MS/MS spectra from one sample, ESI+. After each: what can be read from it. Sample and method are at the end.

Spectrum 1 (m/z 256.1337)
256.1342   999 <C16H18NO2+ (precursor)> | 244.0710   34 | 241.1076   56 | 229.0500   245 | 227.0881   42 | 227.0731   38 | 226.0871   457 <C14H12NO2+> | 225.1131   73 | 224.1078   218 <C15H14NO+> | 217.0492   88 | 209.0827   42 | 205.0498   87 | 202.0874   33 | 201.0569   65 | 198.0903   35 <C13H12NO+> | 189.0571   83 | 176.0701   82 <C10H10NO2+> | 172.0782   40
Call: Ion formula C16H18NO2+; adduct and structure open. Estimated probability 0.93. Retention 1.8 min.

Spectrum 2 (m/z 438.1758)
438.1771   999 <C21H28NO9+ (precursor)> | 436.1518   30 | 396.2144   24 | 280.0821   25 | 277.1252   91 | 276.1237   711 <C15H18NO4+> | 259.1131   27 | 259.0582   63 | 258.1133   167 <C15H16NO3+> | 221.1901   26 | 218.0784   16 | 216.1026   58 <C13H14NO2+> | 209.0812   33 <C11H13O4+> | 203.1794   24 | 193.0504   153 <C10H9O4+> | 188.0706   26 | 127.0398   19 | 85.0285   17
Call: Ion C21H28NO9+, likely [M+H]+ of C21H27NO9; structure open. Estimated probability 0.93. Retention 1.9 min.

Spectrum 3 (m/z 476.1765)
251.0695   83 <C16H11O3+> | 229.0854   57 <C14H13O3+> | 163.0603   21 | 153.0739   112 | 152.0709   999 <C8H10NO2+> | 145.0499   31 | 135.0631   34 | 134.0601   347 <C8H8NO+> | 85.0281   33
Call: Ion formula C20H30NO12+; adduct and structure open. Estimated probability 1.00. Retention 1.9 min.

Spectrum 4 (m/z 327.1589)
327.1599   999 <C20H23O4+ (precursor)> | 297.1110   134 <C18H17O4+> | 285.1116   144 <C17H17O4+> | 271.0979   218 | 259.0953   72 <C15H15O4+> | 255.0623   85 | 254.0916   37 | 253.0857   69 <C16H13O3+> | 241.0496   82 <C14H9O4+> | 240.0743   44 | 239.0699   252 <C15H11O3+> | 227.0708   54 <C14H11O3+> | 217.0503   52 <C12H9O4+> | 213.0542   49 <C13H9O3+> | 211.0749   59 <C14H11O2+> | 203.0303   48 | 185.0583   38 | 183.0828   46
Call: Ion C20H23O4+, likely [M+H]+ of C20H22O4; structure open. Estimated probability 0.97. Retention 2.1 min.
Possible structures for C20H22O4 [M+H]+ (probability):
- Dentatin, C=CC(C)(C)c1c2c(c(OC)c3ccc(=O)oc13)C=CC(C)(C)O2 (29%)
- C=CC(C)(C)c1c(OC)c2c(c3ccc(=O)oc13)OC(C)(C)C=C2 (17%)
- none of these (54%)

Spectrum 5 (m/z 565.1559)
565.1553   912 <C26H29O14+ (precursor)> | 434.1183   190 | 433.1133   625 <C21H21O10+> | 415.1046   225 | 397.0922   183 <C21H17O8+> | 337.0703   155 <C19H13O6+> | 323.0934   107 | 314.0739   209 | 313.0710   867 <C17H13O6+> | 284.0648   166 | 283.0611   372 <C16H11O5+> | 242.1189   355 | 224.1081   789 | 208.0712   160 | 207.0656   999 <C11H11O4+> | 175.0390   265 <C10H7O3+> | 147.0445   261 <C9H7O2+> | 105.0338   270 <C7H5O+>
Call: Ion C26H29O14+, likely [M+H]+ of C26H28O14; structure open. Estimated probability 0.96. Retention 2.3 min.

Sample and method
Sample origin: Citrus sinensis
MS platform: maXis 4G
Study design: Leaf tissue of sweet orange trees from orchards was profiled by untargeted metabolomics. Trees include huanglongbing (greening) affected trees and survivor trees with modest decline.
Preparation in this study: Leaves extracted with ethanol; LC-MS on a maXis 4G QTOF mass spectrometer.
Extract: ethanol
Method: maXis 4G LC-MS
Material: leaf
Data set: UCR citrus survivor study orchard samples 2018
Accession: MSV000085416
